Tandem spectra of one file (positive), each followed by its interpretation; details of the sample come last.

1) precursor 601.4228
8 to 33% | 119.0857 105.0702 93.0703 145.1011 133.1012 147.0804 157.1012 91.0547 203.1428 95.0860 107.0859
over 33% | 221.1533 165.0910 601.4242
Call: The ion is C40H57O4+. Likely class: Prenol lipids. (p = 1.00). Energy setting: 27.5.
Fragment ions: 601.4242 precursor; 221.1533 C14H21O2+; 203.1428 C14H19O+; 165.0910 C10H13O2+; 157.1012 C12H13+; 147.0804 C10H11O+; 145.1011 C11H13+; 133.1012 C10H13+; 119.0857 C9H11+; 107.0859 C8H11+; 105.0702 C8H9+; 95.0860 C7H11+; 93.0703 C7H9+; 91.0547 C7H7+

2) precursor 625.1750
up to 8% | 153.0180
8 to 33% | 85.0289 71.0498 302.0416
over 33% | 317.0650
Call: The ion is C28H33O16+. Likely class: Flavonoids. (p = 1.00). Energy setting: 27.5.
Fragment ions: 317.0650 C16H13O7+; 302.0416 C15H10O7+•; 153.0180 C7H5O4+; 85.0289 C4H5O2+; 71.0498 C4H7O+

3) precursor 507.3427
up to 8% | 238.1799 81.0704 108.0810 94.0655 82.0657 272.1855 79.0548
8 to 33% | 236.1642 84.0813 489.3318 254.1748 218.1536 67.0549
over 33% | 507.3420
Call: The ion is C28H47N2O6+. (p = 0.99). Energy setting: 27.5.
Fragment ions: 507.3420 precursor; 489.3318 C28H45N2O5+ loss of H2O; 272.1855 C14H26NO4+; 254.1748 C14H24NO3+; 238.1799 C14H24NO2+; 236.1642 C14H22NO2+; 218.1536 C14H20NO+; 108.0810 C7H10N+; 94.0655 C6H8N+; 84.0813 C5H10N+; 82.0657 C5H8N+; 81.0704 C6H9+; 79.0548 C6H7+; 67.0549 C5H7+

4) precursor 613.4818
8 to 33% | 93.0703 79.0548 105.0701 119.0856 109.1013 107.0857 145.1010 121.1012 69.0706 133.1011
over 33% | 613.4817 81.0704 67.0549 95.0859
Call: C39H65O5+; most likely C39H64O5 as [M+H]+. No structure assigned. Likely class: Glycerolipids. (p = 0.98). Energy setting: 27.5.
Fragment ions: 613.4817 precursor; 145.1010 C11H13+; 133.1011 C10H13+; 121.1012 C9H13+; 119.0856 C9H11+; 109.1013 C8H13+; 107.0857 C8H11+; 105.0701 C8H9+; 95.0859 C7H11+; 93.0703 C7H9+; 81.0704 C6H9+; 79.0548 C6H7+; 69.0706 C5H9+; 67.0549 C5H7+

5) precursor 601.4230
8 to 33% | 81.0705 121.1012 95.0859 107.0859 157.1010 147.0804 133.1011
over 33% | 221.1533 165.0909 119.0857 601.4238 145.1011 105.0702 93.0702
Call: The ion is C40H57O4+. Likely class: Prenol lipids. (p = 1.00). Energy setting: 27.5.
Fragment ions: 601.4238 precursor; 221.1533 C14H21O2+; 165.0909 C10H13O2+; 157.1010 C12H13+; 147.0804 C10H11O+; 145.1011 C11H13+; 133.1011 C10H13+; 121.1012 C9H13+; 119.0857 C9H11+; 107.0859 C8H11+; 105.0702 C8H9+; 95.0859 C7H11+; 93.0702 C7H9+; 81.0705 C6H9+

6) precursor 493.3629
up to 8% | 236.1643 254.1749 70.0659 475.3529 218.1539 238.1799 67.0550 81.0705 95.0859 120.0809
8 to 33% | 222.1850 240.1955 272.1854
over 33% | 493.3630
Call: C28H49N2O5+; most likely C28H48N2O5 as [M+H]+. No structure assigned. (p = 0.77). Energy setting: 27.5.
Fragment ions: 493.3630 precursor; 475.3529 C28H47N2O4+ loss of H2O; 272.1854 C14H26NO4+; 254.1749 C14H24NO3+; 240.1955 C14H26NO2+; 238.1799 C14H24NO2+; 236.1643 C14H22NO2+; 222.1850 C14H24NO+; 218.1539 C14H20NO+; 120.0809 C8H10N+; 95.0859 C7H11+; 81.0705 C6H9+; 70.0659 C4H8N+; 67.0550 C5H7+

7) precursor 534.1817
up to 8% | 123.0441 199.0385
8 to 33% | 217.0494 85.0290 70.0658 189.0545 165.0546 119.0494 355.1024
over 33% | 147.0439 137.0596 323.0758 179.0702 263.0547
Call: The ion is C22H32NO14+. (p = 0.98). Energy setting: 27.5.
Fragment ions: 355.1024 C16H19O9+ loss of C6H13NO5; 323.0758 C15H15O8+; 263.0547 C13H11O6+; 217.0494 C12H9O4+; 199.0385 C12H7O3+; 189.0545 C11H9O3+; 179.0702 C10H11O3+; 165.0546 C9H9O3+; 147.0439 C9H7O2+; 137.0596 C8H9O2+; 123.0441 C7H7O2+; 119.0494 C8H7O+; 85.0290 C4H5O2+

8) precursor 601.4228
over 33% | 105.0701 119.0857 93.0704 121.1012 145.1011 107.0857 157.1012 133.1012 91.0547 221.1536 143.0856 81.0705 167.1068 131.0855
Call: The ion is C40H57O4+. Likely class: Prenol lipids. (p = 0.99). Energy setting: 27.5.
Fragment ions: 221.1536 C14H21O2+; 167.1068 C10H15O2+; 157.1012 C12H13+; 145.1011 C11H13+; 143.0856 C11H11+; 133.1012 C10H13+; 131.0855 C10H11+; 121.1012 C9H13+; 119.0857 C9H11+; 107.0857 C8H11+; 105.0701 C8H9+; 93.0704 C7H9+; 91.0547 C7H7+; 81.0705 C6H9+

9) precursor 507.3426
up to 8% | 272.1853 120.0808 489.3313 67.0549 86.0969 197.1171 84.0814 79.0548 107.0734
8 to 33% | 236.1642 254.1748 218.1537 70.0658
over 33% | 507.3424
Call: The ion is C28H47N2O6+. (p = 0.99). Energy setting: 27.5.
Fragment ions: 507.3424 precursor; 489.3313 C28H45N2O5+ loss of H2O; 272.1853 C14H26NO4+; 254.1748 C14H24NO3+; 236.1642 C14H22NO2+; 218.1537 C14H20NO+; 197.1171 C11H17O3+; 120.0808 C8H10N+; 107.0734 C7H9N+•; 86.0969 C5H12N+; 84.0814 C5H10N+; 79.0548 C6H7+; 70.0658 C4H8N+; 67.0549 C5H7+

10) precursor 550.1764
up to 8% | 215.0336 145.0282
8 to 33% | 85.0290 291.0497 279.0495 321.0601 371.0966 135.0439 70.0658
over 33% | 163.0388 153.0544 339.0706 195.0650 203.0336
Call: The ion is C22H32NO15+. (p = 0.99). Energy setting: 27.5.
Fragment ions: 371.0966 C16H19O10+ loss of C6H13NO5; 339.0706 C15H15O9+; 291.0497 C14H11O7+; 279.0495 C13H11O7+; 215.0336 C12H7O4+; 203.0336 C11H7O4+; 195.0650 C10H11O4+; 163.0388 C9H7O3+; 153.0544 C8H9O3+; 145.0282 C9H5O2+; 135.0439 C8H7O2+; 85.0290 C4H5O2+

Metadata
Organism listed for the study: Carica papaya
Acquired on: Q Exactive
Title: Reference metabolome of Carica papaya, several tissues, redundant spectra removed
